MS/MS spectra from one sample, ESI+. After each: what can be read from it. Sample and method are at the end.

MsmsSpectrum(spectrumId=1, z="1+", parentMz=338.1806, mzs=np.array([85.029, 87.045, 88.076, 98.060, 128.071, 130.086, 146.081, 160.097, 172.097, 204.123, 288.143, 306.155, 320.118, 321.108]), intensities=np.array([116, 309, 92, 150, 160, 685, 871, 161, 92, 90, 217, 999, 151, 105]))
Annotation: Likely formula C14H27NO8 ([M+H]+, ion C14H28NO8+). RT 2.2 min.
Fragment ions: 306.155 C13H24NO7+ (CH4O lost); 204.123 C9H18NO4+ (C5H10O4 lost); 172.097 C8H14NO3+ (C6H14O5 lost); 160.097 C7H14NO3+ (C7H14O5 lost); 146.081 C6H12NO3+ (C8H16O5 lost); 130.086 C6H12NO2+; 128.071 C6H10NO2+; 98.060 C5H8NO+; 88.076 C4H10NO+; 87.045 C4H7O2+; 85.029 C4H5O2+

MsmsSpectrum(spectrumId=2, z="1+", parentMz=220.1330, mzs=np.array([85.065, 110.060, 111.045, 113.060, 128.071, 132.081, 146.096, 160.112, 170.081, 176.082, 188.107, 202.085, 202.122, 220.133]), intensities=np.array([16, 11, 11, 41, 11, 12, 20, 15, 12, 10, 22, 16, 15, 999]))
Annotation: Ion formula C13H18NO2+; adduct and structure open. RT 2.2 min.
Fragment ions: 220.133 precursor; 202.122 C13H16NO+ (H2O lost); 188.107 C12H14NO+ (CH4O lost); 160.112 C11H14N+ (C2H4O2 lost); 146.096 C10H12N+ (C3H6O2 lost); 132.081 C9H10N+ (C4H8O2 lost); 128.071 C6H10NO2+ (C7H8 lost); 113.060 C6H9O2+ (C7H9N lost); 111.045 C6H7O2+ (C7H11N lost); 110.060 C6H8NO+ (C7H10O lost); 85.065 C5H9O+ (C8H9NO lost)

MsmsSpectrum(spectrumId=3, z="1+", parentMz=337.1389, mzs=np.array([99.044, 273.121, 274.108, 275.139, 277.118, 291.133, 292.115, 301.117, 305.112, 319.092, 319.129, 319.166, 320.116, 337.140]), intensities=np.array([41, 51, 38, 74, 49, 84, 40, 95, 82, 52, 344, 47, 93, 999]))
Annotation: Likely formula C16H20N2O6 ([M+H]+, ion C16H21N2O6+). RT 2.2 min.
Fragment ions: 337.140 precursor; 319.129 C16H19N2O5+ (H2O lost); 277.118 C14H17N2O4+ (C2H4O2 lost); 275.139 C15H19N2O3+ (CH2O3 lost); 274.108 C15H16NO4+ (CH5NO2 lost); 273.121 C12H19NO6+•; 99.044 C5H7O2+

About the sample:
Source given for the study: environmental samples
Instrument: Q Exactive
Preparation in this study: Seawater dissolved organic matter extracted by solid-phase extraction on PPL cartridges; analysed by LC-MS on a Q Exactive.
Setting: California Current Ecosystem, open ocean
Extract: solid-phase extraction, PPL cartridge
Material: seawater dissolved organic matter
Title: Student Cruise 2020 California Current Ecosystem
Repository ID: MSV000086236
